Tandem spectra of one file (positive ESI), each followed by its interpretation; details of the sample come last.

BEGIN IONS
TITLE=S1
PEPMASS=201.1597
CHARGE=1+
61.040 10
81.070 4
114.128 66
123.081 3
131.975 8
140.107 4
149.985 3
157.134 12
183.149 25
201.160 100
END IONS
C10H21N2O2+; most likely C10H20N2O2 as [M+H]+. No structure assigned. (p = 0.95). Retention 3.8 min.
Fragment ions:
81.070: C6H9+ loss of C4H12N2O2
114.128: C7H16N+ loss of C3H5NO2
123.081: C8H11O+ loss of C2H10N2O
140.107: C8H14NO+ loss of C2H7NO
157.134: C8H17N2O+ loss of C2H4O
183.149: C10H19N2O+ loss of H2O
201.160: C10H21N2O2+ (precursor)

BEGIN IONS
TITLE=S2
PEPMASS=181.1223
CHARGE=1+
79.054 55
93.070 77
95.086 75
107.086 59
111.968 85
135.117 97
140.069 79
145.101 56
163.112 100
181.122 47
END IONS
Composition C11H17O2+; not identified further. (p = 1.00). Retention 3.9 min.
Fragment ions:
79.054: C6H7+ loss of C5H10O2
93.070: C7H9+ loss of C4H8O2
95.086: C7H11+ loss of C4H6O2
107.086: C8H11+ loss of C3H6O2
135.117: C10H15+ loss of CH2O2
145.101: C11H13+ loss of 2 H2O
163.112: C11H15O+ loss of H2O
181.122: C11H17O2+ (precursor)

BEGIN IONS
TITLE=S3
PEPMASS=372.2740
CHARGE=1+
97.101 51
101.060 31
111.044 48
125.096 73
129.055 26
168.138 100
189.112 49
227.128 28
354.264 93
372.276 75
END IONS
C20H38NO5+; most likely C20H37NO5 as [M+H]+. No structure assigned. (p = 0.82). Retention 3.9 min.
Fragment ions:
97.101: C7H13+
101.060: C5H9O2+
111.044: C6H7O2+
125.096: C8H13O+
129.055: C6H9O3+
168.138: C10H18NO+
189.112: C9H17O4+ loss of C11H21NO
227.128: C12H19O4+ loss of C8H19NO
354.264: C20H36NO4+ loss of H2O
372.276: C20H38NO5+ (precursor)

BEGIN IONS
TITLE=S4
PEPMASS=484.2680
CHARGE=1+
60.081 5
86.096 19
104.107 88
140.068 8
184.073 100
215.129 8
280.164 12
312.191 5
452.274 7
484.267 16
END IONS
C21H43NO9P+; most likely C21H42NO9P as [M+H]+. No structure assigned. (p = 0.95). Retention 4.0 min.
Fragment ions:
60.081: C3H10N+
86.096: C5H12N+
104.107: C5H14NO+
184.073: C5H15NO4P+
215.129: C11H19O4+
484.267: C21H43NO9P+ (precursor)

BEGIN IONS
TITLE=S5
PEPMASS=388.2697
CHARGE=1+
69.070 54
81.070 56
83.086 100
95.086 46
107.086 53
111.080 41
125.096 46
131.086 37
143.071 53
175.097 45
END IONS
Composition C20H38NO6+; not identified further. (p = 0.99). Retention 4.1 min.
Fragment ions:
69.070: C5H9+
81.070: C6H9+
83.086: C6H11+
95.086: C7H11+
107.086: C8H11+
111.080: C7H11O+
125.096: C8H13O+
131.086: C10H11+
143.071: C7H11O3+
175.097: C8H15O4+

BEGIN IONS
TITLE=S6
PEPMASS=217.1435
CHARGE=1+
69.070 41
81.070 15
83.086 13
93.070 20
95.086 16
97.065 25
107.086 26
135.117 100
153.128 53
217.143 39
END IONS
Composition C11H21O4+; not identified further. (p = 1.00). Retention 4.1 min.
Fragment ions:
69.070: C5H9+ loss of C6H12O4
81.070: C6H9+ loss of C5H12O4
83.086: C6H11+ loss of C5H10O4
93.070: C7H9+ loss of C4H12O4
95.086: C7H11+ loss of C4H10O4
97.065: C6H9O+ loss of C5H12O3
107.086: C8H11+ loss of C3H10O4
135.117: C10H15+ loss of CH6O4
153.128: C10H17O+ loss of CH2O2 + H2O
217.143: C11H21O4+ (precursor)

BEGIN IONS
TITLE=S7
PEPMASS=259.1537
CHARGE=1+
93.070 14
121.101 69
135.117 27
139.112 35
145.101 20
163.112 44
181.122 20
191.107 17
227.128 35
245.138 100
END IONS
C13H23O5+; most likely C13H22O5 as [M+H]+. No structure assigned. (p = 0.96). Retention 4.1 min.
Fragment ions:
93.070: C7H9+ loss of C6H14O5
121.101: C9H13+ loss of C4H10O5
135.117: C10H15+ loss of C3H8O5
139.112: C9H15O+ loss of C4H8O4
145.101: C11H13+ loss of C2H10O5
163.112: C11H15O+ loss of C2H8O4
181.122: C11H17O2+ loss of C2H6O3
191.107: C12H15O2+ loss of CH8O3
227.128: C12H19O4+ loss of CH4O
245.138: C12H21O5+ loss of CH2

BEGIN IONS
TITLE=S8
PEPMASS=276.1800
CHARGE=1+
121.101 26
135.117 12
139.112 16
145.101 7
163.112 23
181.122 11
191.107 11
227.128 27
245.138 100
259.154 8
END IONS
C13H26NO5+; most likely C13H22O5 as [M+NH4]+. No structure assigned. (p = 0.99). Retention 4.1 min.
Fragment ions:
121.101: C9H13+ loss of C4H13NO5
135.117: C10H15+ loss of C3H11NO5
139.112: C9H15O+ loss of C4H11NO4
145.101: C11H13+ loss of C2H13NO5
163.112: C11H15O+ loss of C2H11NO4
181.122: C11H17O2+ loss of C2H9NO3
191.107: C12H15O2+ loss of CH11NO3
227.128: C12H19O4+ loss of CH7NO
245.138: C12H21O5+ loss of CH5N
259.154: C13H23O5+ loss of NH3

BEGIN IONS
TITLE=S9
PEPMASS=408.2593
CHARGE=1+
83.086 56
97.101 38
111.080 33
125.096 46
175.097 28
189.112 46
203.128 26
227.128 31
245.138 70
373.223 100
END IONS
C19H38NO8+; most likely C19H34O8 as [M+NH4]+. No structure assigned. (p = 0.99). Retention 4.1 min.
Fragment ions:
83.086: C6H11+
97.101: C7H13+
111.080: C7H11O+
125.096: C8H13O+
175.097: C8H15O4+
189.112: C9H17O4+
203.128: C10H19O4+
245.138: C12H21O5+ loss of C7H17NO3
373.223: C19H33O7+ loss of H2O + NH3

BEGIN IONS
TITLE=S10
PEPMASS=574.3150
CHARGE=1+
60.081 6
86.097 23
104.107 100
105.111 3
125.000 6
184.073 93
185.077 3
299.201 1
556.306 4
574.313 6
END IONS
C28H49NO9P+; most likely C28H48NO9P as [M+H]+. No structure assigned. (p = 0.91). Retention 4.2 min.
Fragment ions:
60.081: C3H10N+
86.097: C5H12N+
104.107: C5H14NO+
125.000: C2H6O4P+
184.073: C5H15NO4P+
556.306: C28H47NO8P+ loss of H2O
574.313: C28H49NO9P+ (precursor)

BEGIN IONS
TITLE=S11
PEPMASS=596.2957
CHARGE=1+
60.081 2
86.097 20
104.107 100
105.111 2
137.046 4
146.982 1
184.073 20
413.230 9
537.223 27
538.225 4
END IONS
C28H48NNaO9P+; most likely C28H48NO9P as [M+Na]+. No structure assigned. Likely class: Glycerophospholipids. (p = 0.97). Retention 4.2 min.
Fragment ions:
86.097: C5H12N+
104.107: C5H14NO+
537.223: C25H39NaO9P+ loss of C3H9N

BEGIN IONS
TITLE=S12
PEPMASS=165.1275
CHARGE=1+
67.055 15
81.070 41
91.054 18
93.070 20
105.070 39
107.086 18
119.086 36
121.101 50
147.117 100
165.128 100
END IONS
Composition C11H17O+; not identified further. (p = 1.00). Retention 4.3 min.
Fragment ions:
67.055: C5H7+ loss of C6H10O
81.070: C6H9+ loss of C5H8O
91.054: C7H7+ loss of C4H10O
93.070: C7H9+ loss of C4H8O
105.070: C8H9+ loss of C3H8O
107.086: C8H11+ loss of C3H6O
119.086: C9H11+ loss of C2H6O
121.101: C9H13+ loss of C2H4O
147.117: C11H15+ loss of H2O
165.128: C11H17O+ (precursor)

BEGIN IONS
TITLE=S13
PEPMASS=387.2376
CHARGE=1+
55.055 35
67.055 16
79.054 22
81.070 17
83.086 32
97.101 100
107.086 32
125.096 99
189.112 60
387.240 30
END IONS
Composition C20H35O7+; not identified further. (p = 1.00). Retention 4.4 min.
Fragment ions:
55.055: C4H7+
67.055: C5H7+
79.054: C6H7+
81.070: C6H9+
83.086: C6H11+
97.101: C7H13+
107.086: C8H11+
125.096: C8H13O+
189.112: C9H17O4+ loss of C11H18O3
387.240: C20H35O7+ (precursor)

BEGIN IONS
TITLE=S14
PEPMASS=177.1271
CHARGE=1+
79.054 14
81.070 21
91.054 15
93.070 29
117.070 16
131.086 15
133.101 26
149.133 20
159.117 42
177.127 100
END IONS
Composition C12H17O+; not identified further. (p = 1.00). Retention 4.4 min.
Fragment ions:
79.054: C6H7+ loss of C6H10O
81.070: C6H9+ loss of C6H8O
91.054: C7H7+ loss of C5H10O
93.070: C7H9+ loss of C5H8O
117.070: C9H9+ loss of C3H8O
131.086: C10H11+ loss of C2H6O
133.101: C10H13+ loss of C2H4O
149.133: C11H17+ loss of CO
159.117: C12H15+ loss of H2O
177.127: C12H17O+ (precursor)

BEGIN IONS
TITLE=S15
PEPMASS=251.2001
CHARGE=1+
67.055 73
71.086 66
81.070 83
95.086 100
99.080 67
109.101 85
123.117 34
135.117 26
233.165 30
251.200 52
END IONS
Composition C16H27O2+; not identified further. (p = 1.00). Retention 4.4 min.
Fragment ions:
67.055: C5H7+ loss of C11H20O2
71.086: C5H11+ loss of C11H16O2
81.070: C6H9+ loss of C10H18O2
95.086: C7H11+ loss of C9H16O2
99.080: C6H11O+ loss of C10H16O
109.101: C8H13+ loss of C8H14O2
123.117: C9H15+ loss of C7H12O2
135.117: C10H15+ loss of C6H12O2
251.200: C16H27O2+ (precursor)

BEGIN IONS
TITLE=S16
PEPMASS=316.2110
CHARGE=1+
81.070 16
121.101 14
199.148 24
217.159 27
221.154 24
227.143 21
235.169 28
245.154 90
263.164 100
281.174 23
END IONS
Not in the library, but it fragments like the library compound (NC(CCCCCC(=O)O)CCCCC(=O)O) offset by +70.0419 = +C4H6O. Formula C16H29NO5, [M+H]+. The link is tentative. Retention 4.4 min.
Fragment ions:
81.070: C6H9+
121.101: C9H13+ loss of C7H17NO5
217.159: C15H21O+ loss of CH9NO4
221.154: C14H21O2+ loss of C2H9NO3
227.143: C16H19O+ loss of H11NO4
235.169: C15H23O2+ loss of CH7NO3
245.154: C16H21O2+ loss of H9NO3
263.164: C16H23O3+ loss of 2 H2O + NH3
281.174: C16H25O4+ loss of H2O + NH3

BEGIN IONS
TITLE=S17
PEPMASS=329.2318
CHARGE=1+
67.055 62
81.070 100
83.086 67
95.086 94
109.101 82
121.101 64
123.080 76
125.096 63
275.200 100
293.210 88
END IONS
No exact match. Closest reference: FA 18:1;O2 ([M+H]+ 315.2530), shifted by +13.9793 (+O -H2). Ion C18H33O5+, neutral C18H32O5. Treat the relationship as a lead only. Retention 4.5 min.
Fragment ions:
67.055: C5H7+
81.070: C6H9+
83.086: C6H11+
95.086: C7H11+
109.101: C8H13+
121.101: C9H13+
123.080: C8H11O+
125.096: C8H13O+
275.200: C18H27O2+ loss of 3 H2O
293.210: C18H29O3+ loss of 2 H2O

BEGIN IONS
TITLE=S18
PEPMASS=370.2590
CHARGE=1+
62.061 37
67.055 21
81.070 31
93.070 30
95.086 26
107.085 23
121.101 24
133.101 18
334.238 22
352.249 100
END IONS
C20H36NO5+; most likely C20H35NO5 as [M+H]+. No structure assigned. (p = 0.70). Retention 4.5 min.
Fragment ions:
62.061: C2H8NO+
67.055: C5H7+
81.070: C6H9+
93.070: C7H9+
95.086: C7H11+
107.085: C8H11+
121.101: C9H13+
133.101: C10H13+
334.238: C20H32NO3+ loss of 2 H2O
352.249: C20H34NO4+ loss of H2O

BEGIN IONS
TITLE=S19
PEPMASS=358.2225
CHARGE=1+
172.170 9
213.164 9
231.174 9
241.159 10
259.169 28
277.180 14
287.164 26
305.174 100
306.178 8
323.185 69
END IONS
C18H32NO6+; most likely C18H28O6 as [M+NH4]+. No structure assigned. (p = 0.99). Retention 4.5 min.
Fragment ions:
172.170: C10H22NO+ loss of C8H10O5
213.164: C16H21+ loss of C2H11NO6
231.174: C16H23O+ loss of C2H9NO5
241.159: C17H21O+ loss of CH11NO5
259.169: C17H23O2+ loss of CH9NO4
277.180: C17H25O3+ loss of CH7NO3
287.164: C18H23O3+ loss of H9NO3
305.174: C18H25O4+ loss of 2 H2O + NH3
323.185: C18H27O5+ loss of H2O + NH3

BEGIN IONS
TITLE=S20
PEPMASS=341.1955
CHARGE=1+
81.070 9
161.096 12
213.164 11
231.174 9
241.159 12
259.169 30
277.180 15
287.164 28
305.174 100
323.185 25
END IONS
Composition C18H29O6+; not identified further. (p = 0.95). Retention 4.5 min.
Fragment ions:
81.070: C6H9+
161.096: C11H13O+ loss of C7H16O5
213.164: C16H21+ loss of C2H8O6
231.174: C16H23O+ loss of C2H6O5
241.159: C17H21O+ loss of CH8O5
259.169: C17H23O2+ loss of CH6O4
277.180: C17H25O3+ loss of CH2O2 + H2O
287.164: C18H23O3+ loss of 3 H2O
305.174: C18H25O4+ loss of 2 H2O
323.185: C18H27O5+ loss of H2O
